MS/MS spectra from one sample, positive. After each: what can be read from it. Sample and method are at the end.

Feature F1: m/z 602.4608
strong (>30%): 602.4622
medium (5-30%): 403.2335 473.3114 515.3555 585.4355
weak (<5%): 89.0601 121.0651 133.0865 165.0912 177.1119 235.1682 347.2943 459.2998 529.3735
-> C33H64NO8+; most likely C33H60O8 as [M+NH4]+. No structure assigned. Likely class: Benzene and substituted derivatives. Estimated probability 0.94. RT = 152 s.
Peak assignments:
  121.0651 = C8H9O+
  165.0912 = C10H13O2+
  235.1682 = C15H23O2+
  403.2335 = C20H35O8+
  473.3114 = C25H45O8+
  515.3555 = C28H51O8+ loss of C5H13N
  529.3735 = C29H53O8+ loss of C4H11N
  585.4355 = C33H61O8+ loss of NH3
  602.4622 = C33H64NO8+ (precursor)

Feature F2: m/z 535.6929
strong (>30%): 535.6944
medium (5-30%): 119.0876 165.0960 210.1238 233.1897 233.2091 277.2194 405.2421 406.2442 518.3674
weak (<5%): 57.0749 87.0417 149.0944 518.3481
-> No annotation. RT = 174 s

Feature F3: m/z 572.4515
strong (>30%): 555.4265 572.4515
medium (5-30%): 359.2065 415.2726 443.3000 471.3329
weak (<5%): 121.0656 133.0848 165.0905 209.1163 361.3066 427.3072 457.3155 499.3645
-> C32H62NO7+; most likely C32H58O7 as [M+NH4]+. No structure assigned. Likely class: Benzene and substituted derivatives. Estimated probability 0.97. RT = 172 s.
Peak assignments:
  121.0656 = C8H9O+
  165.0905 = C10H13O2+
  209.1163 = C12H17O3+
  359.2065 = C18H31O7+
  427.3072 = C24H43O6+
  443.3000 = C24H43O7+
  457.3155 = C25H45O7+
  471.3329 = C26H47O7+
  499.3645 = C28H51O7+ loss of C4H11N
  555.4265 = C32H59O7+ loss of NH3
  572.4515 = C32H62NO7+ (precursor)
Candidates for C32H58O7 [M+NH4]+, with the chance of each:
  0.18 CCCCCCOCCOCCOCCOCCOCCOCCOc1ccc(C(C)(C)CC(C)(C)C)cc1 (in silico)
  0.82 not listed

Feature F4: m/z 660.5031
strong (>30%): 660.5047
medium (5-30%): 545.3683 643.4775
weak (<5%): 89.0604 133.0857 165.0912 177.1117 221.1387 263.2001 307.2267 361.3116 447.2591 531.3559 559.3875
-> C36H70NO9+; most likely C36H66O9 as [M+NH4]+. No structure assigned. Estimated probability 0.82. RT = 172 s.
Peak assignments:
  165.0912 = C10H13O2+
  263.2001 = C17H27O2+
  307.2267 = C19H31O3+
  361.3116 = C24H41O2+
  447.2591 = C22H39O9+
  531.3559 = C28H51O9+
  545.3683 = C29H53O9+
  559.3875 = C30H55O9+
  643.4775 = C36H67O9+ loss of NH3
  660.5047 = C36H70NO9+ (precursor)

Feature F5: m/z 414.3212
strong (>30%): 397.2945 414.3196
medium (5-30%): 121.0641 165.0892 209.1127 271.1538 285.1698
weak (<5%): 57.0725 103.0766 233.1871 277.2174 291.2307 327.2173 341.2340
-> C23H44NO5+; most likely C23H40O5 as [M+NH4]+. No structure assigned. Estimated probability 0.95. RT = 90 s.
Peak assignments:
  121.0641 = C8H9O+
  271.1538 = C14H23O5+
  285.1698 = C15H25O5+
  327.2173 = C18H31O5+ loss of C5H13N
  341.2340 = C19H33O5+ loss of C4H11N
  397.2945 = C23H41O5+ loss of NH3
  414.3196 = C23H44NO5+ (precursor)
Candidates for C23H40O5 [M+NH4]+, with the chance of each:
  0.19 COCCOCCOCCOCCOc1ccc(C(C)(C)CC(C)(C)C)cc1 (in silico)
  0.04 nonoxynol 4, CCCCCCCCCc1ccc(OCCOCCOCCOCCO)cc1
  0.77 not listed

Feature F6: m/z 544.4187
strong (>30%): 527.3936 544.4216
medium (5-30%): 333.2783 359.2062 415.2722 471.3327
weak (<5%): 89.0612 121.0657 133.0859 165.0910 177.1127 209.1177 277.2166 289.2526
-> C30H58NO7+; most likely C30H54O7 as [M+NH4]+. No structure assigned. Estimated probability 0.94. RT = 125 s.
Peak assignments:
  121.0657 = C8H9O+
  165.0910 = C10H13O2+
  289.2526 = C20H33O+
  359.2062 = C18H31O7+
  471.3327 = C26H47O7+ loss of C4H11N
  527.3936 = C30H55O7+ loss of NH3
  544.4216 = C30H58NO7+ (precursor)
Candidates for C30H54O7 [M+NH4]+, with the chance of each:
  0.11 CC(C)(C)CC(C)(C)c1ccc(OCCOCCOCCOCCOCCOCCO)c(C(C)(C)C)c1 (in silico)
  0.89 not listed

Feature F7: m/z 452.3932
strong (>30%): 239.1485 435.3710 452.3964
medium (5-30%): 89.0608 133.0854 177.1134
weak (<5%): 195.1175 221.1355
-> C24H54NO6+; most likely C24H50O6 as [M+NH4]+. No structure assigned. Likely class: Organooxygen compounds. Estimated probability 0.98. RT = 149 s.
Peak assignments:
  239.1485 = C10H23O6+
  452.3964 = C24H54NO6+ (precursor)
Candidates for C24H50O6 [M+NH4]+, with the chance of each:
  0.43 CCCCCCCCCCCCCCOCCOCCOCCOCCOCCO
  0.05 CCCCCCCCCCCCC(C)OCCOCCOCCOCCOCCO (in silico)
  0.52 not listed

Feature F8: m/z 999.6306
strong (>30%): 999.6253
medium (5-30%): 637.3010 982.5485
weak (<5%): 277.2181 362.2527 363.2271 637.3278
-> Not annotated. RT = 158 s

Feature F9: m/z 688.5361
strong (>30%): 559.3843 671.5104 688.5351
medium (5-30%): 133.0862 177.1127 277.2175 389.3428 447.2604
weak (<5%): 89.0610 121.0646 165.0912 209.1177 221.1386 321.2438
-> The ion is C38H74NO9+. Estimated probability 0.96. RT = 203 s.
Peak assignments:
  165.0912 = C10H13O2+
  209.1177 = C12H17O3+
  277.2175 = C18H29O2+
  321.2438 = C20H33O3+
  447.2604 = C22H39O9+
  559.3843 = C30H55O9+
  671.5104 = C38H71O9+ loss of NH3
  688.5351 = C38H74NO9+ (precursor)

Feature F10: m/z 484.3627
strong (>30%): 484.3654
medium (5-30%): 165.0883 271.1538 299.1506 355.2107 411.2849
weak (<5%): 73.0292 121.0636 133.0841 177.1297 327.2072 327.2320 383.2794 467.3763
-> Unknown. RT = 166 s

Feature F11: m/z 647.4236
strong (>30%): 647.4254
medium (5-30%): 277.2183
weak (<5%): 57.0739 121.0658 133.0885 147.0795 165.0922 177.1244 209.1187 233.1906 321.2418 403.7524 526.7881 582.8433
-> No annotation. RT = 195 s

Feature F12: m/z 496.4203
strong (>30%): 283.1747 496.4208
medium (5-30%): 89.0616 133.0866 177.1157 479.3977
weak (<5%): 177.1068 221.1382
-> C26H58NO7+; most likely C26H54O7 as [M+NH4]+. No structure assigned. Likely class: Organooxygen compounds. Estimated probability 0.98. RT = 143 s.
Peak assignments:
  283.1747 = C12H27O7+
  496.4208 = C26H58NO7+ (precursor)
Candidates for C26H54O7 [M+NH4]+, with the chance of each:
  0.30 3,6,9,12,15,18-Hexaoxadotriacontan-1-ol, CCCCCCCCCCCCCCOCCOCCOCCOCCOCCOCCO
  0.07 CCCCCCCCCCCCC(C)OCCOCCOCCOCCOCCOCCO (in silico)
  0.63 not listed

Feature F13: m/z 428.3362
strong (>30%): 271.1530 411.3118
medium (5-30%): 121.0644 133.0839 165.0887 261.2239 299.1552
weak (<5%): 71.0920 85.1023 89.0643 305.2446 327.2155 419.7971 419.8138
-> C24H46NO5+; most likely C24H42O5 as [M+NH4]+. No structure assigned. Estimated probability 0.98. RT = 100 s.
Peak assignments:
  121.0644 = C8H9O+
  271.1530 = C14H23O5+
  327.2155 = C18H31O5+
  411.3118 = C24H43O5+ loss of NH3

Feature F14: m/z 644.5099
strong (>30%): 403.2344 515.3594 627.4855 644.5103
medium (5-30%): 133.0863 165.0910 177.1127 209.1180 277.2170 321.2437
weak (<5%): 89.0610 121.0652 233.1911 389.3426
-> C36H70NO8+; most likely C36H66O8 as [M+NH4]+. No structure assigned. Likely class: Benzene and substituted derivatives. Estimated probability 0.92. RT = 208 s.
Peak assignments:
  121.0652 = C8H9O+
  165.0910 = C10H13O2+
  209.1180 = C12H17O3+
  277.2170 = C18H29O2+
  321.2437 = C20H33O3+
  403.2344 = C20H35O8+
  515.3594 = C28H51O8+
  627.4855 = C36H67O8+ loss of NH3
  644.5103 = C36H70NO8+ (precursor)
Candidates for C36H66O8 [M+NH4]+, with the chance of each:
  0.17 CC(C)(C)CC(C)(C)c1ccc(OCCOCCOCCOCCOCCOCCOCCO)c(C(C)(C)CC(C)(C)C)c1 (in silico)
  0.05 CCCCCCCCOCCOCCOCCOCCOCCOCCOCCOc1ccc(C(C)(C)CC(C)(C)C)cc1 (in silico)
  0.78 not listed

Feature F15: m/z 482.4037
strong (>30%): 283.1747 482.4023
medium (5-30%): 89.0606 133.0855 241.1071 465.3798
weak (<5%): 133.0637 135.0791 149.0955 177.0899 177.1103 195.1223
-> C25H56NO7+; most likely C25H52O7 as [M+NH4]+. No structure assigned. Likely class: Organooxygen compounds. Estimated probability 0.92. RT = 118 s.
Peak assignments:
  149.0955 = C10H13O+
  283.1747 = C12H27O7+
  465.3798 = C25H53O7+ loss of NH3
  482.4023 = C25H56NO7+ (precursor)
Candidates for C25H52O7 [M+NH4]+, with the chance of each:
  0.22 CCCCCCCCCCCCCOCCOCCOCCOCCOCCOCCO
  0.10 CCCCCCCCCCCC(C)OCCOCCOCCOCCOCCOCCO (in silico)
  0.68 not listed

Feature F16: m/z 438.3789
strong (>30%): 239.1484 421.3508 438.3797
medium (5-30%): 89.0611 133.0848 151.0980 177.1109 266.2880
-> C23H52NO6+; most likely C23H48O6 as [M+NH4]+. No structure assigned. Likely class: Organooxygen compounds. Estimated probability 0.98. RT = 123 s.
Peak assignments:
  239.1484 = C10H23O6+
  421.3508 = C23H49O6+ loss of NH3
  438.3797 = C23H52NO6+ (precursor)
Candidates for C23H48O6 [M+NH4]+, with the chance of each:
  0.20 2-[2-[2-[2-(2-tridecoxyethoxy)ethoxy]ethoxy]ethoxy]ethanol, CCCCCCCCCCCCCOCCOCCOCCOCCOCCO
  0.08 CCCCCCCCCCCC(C)OCCOCCOCCOCCOCCO (in silico)
  0.03 CC(C)CC(C)CCCC(C)CCOCCOCCOCCOCCOCCO
  0.69 not listed

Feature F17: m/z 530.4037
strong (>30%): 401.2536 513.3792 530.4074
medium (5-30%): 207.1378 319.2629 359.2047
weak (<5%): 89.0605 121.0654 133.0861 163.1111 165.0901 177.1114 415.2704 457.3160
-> C29H56NO7+; most likely C29H52O7 as [M+NH4]+. No structure assigned. Likely class: Benzene and substituted derivatives. Estimated probability 0.97. RT = 120 s.
Peak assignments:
  121.0654 = C8H9O+
  163.1111 = C11H15O+
  207.1378 = C13H19O2+
  359.2047 = C18H31O7+
  401.2536 = C21H37O7+
  415.2704 = C22H39O7+
  457.3160 = C25H45O7+ loss of C4H11N
  513.3792 = C29H53O7+ loss of NH3
  530.4074 = C29H56NO7+ (precursor)

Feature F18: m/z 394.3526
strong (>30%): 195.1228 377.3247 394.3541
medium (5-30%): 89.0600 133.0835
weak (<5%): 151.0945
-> C21H48NO5+; most likely C21H44O5 as [M+NH4]+. No structure assigned. Likely class: Organooxygen compounds. Estimated probability 0.95. RT = 128 s.
Peak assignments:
  195.1228 = C8H19O5+
  377.3247 = C21H45O5+ loss of NH3
  394.3541 = C21H48NO5+ (precursor)
Candidates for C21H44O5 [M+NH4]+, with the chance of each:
  0.26 2-[2-[2-(2-tridecoxyethoxy)ethoxy]ethoxy]ethanol, CCCCCCCCCCCCCOCCOCCOCCOCCO
  0.03 2-[2-[2-[2-(11-methyldodecoxy)ethoxy]ethoxy]ethoxy]ethanol, CC(C)CCCCCCCCCCOCCOCCOCCOCCO
  0.71 not listed

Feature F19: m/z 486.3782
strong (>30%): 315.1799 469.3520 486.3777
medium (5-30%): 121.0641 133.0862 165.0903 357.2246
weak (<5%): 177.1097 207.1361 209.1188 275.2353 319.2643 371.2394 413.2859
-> C27H52NO6+; most likely C27H48O6 as [M+NH4]+. No structure assigned. Likely class: Benzene and substituted derivatives. Estimated probability 0.99. RT = 118 s.
Peak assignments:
  121.0641 = C8H9O+
  165.0903 = C10H13O2+
  315.1799 = C16H27O6+
  469.3520 = C27H49O6+ loss of NH3
  486.3777 = C27H52NO6+ (precursor)
Candidates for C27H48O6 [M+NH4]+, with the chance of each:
  0.11 CC(C)c1cc(C(C)(C)CC(C)(C)C)ccc1OCCOCCOCCOCCOCCO (in silico)
  0.89 not listed

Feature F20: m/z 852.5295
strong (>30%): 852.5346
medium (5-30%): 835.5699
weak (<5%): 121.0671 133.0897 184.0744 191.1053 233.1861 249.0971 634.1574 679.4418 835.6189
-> Unknown. RT = 170 s

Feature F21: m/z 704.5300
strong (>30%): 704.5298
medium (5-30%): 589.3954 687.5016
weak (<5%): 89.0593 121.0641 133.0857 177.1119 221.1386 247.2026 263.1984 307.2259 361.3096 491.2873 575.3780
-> C38H74NO10+; most likely C38H70O10 as [M+NH4]+. No structure assigned. Likely class: Benzene and substituted derivatives. Estimated probability 0.95. RT = 169 s.
Peak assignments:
  121.0641 = C8H9O+
  307.2259 = C19H31O3+
  361.3096 = C24H41O2+
  491.2873 = C24H43O10+
  575.3780 = C30H55O10+
  589.3954 = C31H57O10+
  687.5016 = C38H71O10+ loss of NH3
  704.5298 = C38H74NO10+ (precursor)

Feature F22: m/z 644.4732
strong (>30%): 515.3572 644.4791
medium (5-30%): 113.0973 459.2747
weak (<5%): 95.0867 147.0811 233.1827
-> Unknown. RT = 139 s

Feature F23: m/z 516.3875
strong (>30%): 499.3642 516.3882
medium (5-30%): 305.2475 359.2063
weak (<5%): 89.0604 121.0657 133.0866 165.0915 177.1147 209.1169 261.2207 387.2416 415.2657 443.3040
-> C28H54NO7+; most likely C28H50O7 as [M+NH4]+. No structure assigned. Likely class: Benzene and substituted derivatives. Estimated probability 0.95. RT = 95 s.
Peak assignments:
  121.0657 = C8H9O+
  165.0915 = C10H13O2+
  209.1169 = C12H17O3+
  261.2207 = C18H29O+
  359.2063 = C18H31O7+
  499.3642 = C28H51O7+ loss of NH3
  516.3882 = C28H54NO7+ (precursor)
Candidates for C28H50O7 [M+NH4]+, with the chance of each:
  0.08 CCCCCCCCCCc1ccc(OCCOCCOCCOCCOCCOCCO)cc1
  0.03 CCCCCCCC(C)(C)c1ccc(OCCOCCOCCOCCOCCOCCO)cc1 (in silico)
  0.89 not listed

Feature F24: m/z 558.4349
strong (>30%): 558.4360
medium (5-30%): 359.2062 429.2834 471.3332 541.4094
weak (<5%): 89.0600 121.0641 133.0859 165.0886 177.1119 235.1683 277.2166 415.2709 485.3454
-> C31H60NO7+; most likely C31H56O7 as [M+NH4]+. No structure assigned. Likely class: Benzene and substituted derivatives. Estimated probability 0.97. RT = 159 s.
Peak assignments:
  121.0641 = C8H9O+
  235.1683 = C15H23O2+
  277.2166 = C18H29O2+
  359.2062 = C18H31O7+
  415.2709 = C22H39O7+
  429.2834 = C23H41O7+
  471.3332 = C26H47O7+ loss of C5H13N
  485.3454 = C27H49O7+ loss of C4H11N
  541.4094 = C31H57O7+ loss of NH3
  558.4360 = C31H60NO7+ (precursor)

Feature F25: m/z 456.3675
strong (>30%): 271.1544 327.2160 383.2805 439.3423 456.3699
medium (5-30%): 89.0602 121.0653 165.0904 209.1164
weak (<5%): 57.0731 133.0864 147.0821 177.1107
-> C26H50NO5+; most likely C26H46O5 as [M+NH4]+. No structure assigned. Estimated probability 0.98. RT = 151 s.
Peak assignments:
  121.0653 = C8H9O+
  165.0904 = C10H13O2+
  209.1164 = C12H17O3+
  271.1544 = C14H23O5+
  327.2160 = C18H31O5+
  383.2805 = C22H39O5+ loss of C4H11N
  439.3423 = C26H47O5+ loss of NH3
  456.3699 = C26H50NO5+ (precursor)

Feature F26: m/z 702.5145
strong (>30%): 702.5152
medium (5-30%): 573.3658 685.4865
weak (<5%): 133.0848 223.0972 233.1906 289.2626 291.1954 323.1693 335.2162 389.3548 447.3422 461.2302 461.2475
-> Best formula C37H69N5O6 as [M+Na]+; not identified further. RT = 185 s.
Peak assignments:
  233.1906 = C16H25O+
  291.1954 = C18H27O3+
  323.1693 = C13H24N4NaO4+
  389.3548 = C25H45N2O+
  447.3422 = C23H47N2O6+
  461.2475 = C22H36N3NaO6+•
  573.3658 = C29H50N4NaO6+
  685.4865 = C37H66N4NaO6+ loss of NH3
  702.5152 = C37H69N5NaO6+ (precursor)

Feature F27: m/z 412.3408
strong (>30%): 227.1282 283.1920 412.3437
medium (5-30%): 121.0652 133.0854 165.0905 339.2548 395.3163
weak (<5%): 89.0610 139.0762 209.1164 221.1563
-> The ion is C24H46NO4+. Estimated probability 1.00. RT = 145 s.
Peak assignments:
  121.0652 = C8H9O+
  165.0905 = C10H13O2+
  227.1282 = C12H19O4+
  283.1920 = C16H27O4+
  339.2548 = C20H35O4+ loss of C4H11N
  395.3163 = C24H43O4+ loss of NH3
  412.3437 = C24H46NO4+ (precursor)

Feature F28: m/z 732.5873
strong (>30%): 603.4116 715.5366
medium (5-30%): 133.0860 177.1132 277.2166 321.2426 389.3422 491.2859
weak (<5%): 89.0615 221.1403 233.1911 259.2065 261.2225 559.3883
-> Unassigned. RT = 193 s

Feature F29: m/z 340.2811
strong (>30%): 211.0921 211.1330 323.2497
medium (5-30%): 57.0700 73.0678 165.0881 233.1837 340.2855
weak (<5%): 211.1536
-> Unassigned. RT = 130 s

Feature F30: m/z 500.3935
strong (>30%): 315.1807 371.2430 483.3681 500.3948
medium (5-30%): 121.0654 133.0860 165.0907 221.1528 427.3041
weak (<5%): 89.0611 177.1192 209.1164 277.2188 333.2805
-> C28H54NO6+; most likely C28H50O6 as [M+NH4]+. No structure assigned. Estimated probability 1.00. RT = 134 s.
Peak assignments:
  121.0654 = C8H9O+
  165.0907 = C10H13O2+
  209.1164 = C12H17O3+
  221.1528 = C14H21O2+
  315.1807 = C16H27O6+
  371.2430 = C20H35O6+
  427.3041 = C24H43O6+ loss of C4H11N
  483.3681 = C28H51O6+ loss of NH3
  500.3948 = C28H54NO6+ (precursor)

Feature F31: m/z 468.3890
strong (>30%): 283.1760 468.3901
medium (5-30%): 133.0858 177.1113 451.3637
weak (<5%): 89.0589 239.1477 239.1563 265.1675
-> C24H54NO7+; most likely C24H50O7 as [M+NH4]+. No structure assigned. Estimated probability 0.98. RT = 100 s.
Peak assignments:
  283.1760 = C12H27O7+
  451.3637 = C24H51O7+ loss of NH3
  468.3901 = C24H54NO7+ (precursor)
Candidates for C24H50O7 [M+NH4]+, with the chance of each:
  0.45 Hexaethylene glycol monododecyl ether, CCCCCCCCCCCCOCCOCCOCCOCCOCCOCCO
  0.04 CCCCCCCCCCC(C)OCCOCCOCCOCCOCCOCCO (in silico)
  0.03 CCCCCCCC(CCCC)OCCOCCOCCOCCOCCOCCO
  0.48 not listed

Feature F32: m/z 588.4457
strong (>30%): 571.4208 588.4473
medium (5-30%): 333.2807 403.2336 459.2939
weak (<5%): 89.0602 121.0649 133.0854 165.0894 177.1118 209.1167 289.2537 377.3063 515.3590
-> C32H62NO8+; most likely C32H58O8 as [M+NH4]+. No structure assigned. Estimated probability 0.97. RT = 121 s.
Peak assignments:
  209.1167 = C12H17O3+
  289.2537 = C20H33O+
  403.2336 = C20H35O8+
  459.2939 = C24H43O8+
  515.3590 = C28H51O8+ loss of C4H11N
  571.4208 = C32H59O8+ loss of NH3
  588.4473 = C32H62NO8+ (precursor)

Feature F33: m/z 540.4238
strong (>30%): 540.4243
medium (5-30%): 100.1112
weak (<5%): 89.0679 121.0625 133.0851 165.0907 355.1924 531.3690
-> Unknown. RT = 93 s

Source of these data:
Source: Rattus norvegicus
Sample metadata: strain: low capacity runner (LCR); method: positive mode; treatment: 10 minutes exercise; material: isolated skeletal muscle mitochondria (gastrocnemius)
Title: Metabolomics Workbench ST000671 - GNPS - LCR/HCR rat mitochondrial study
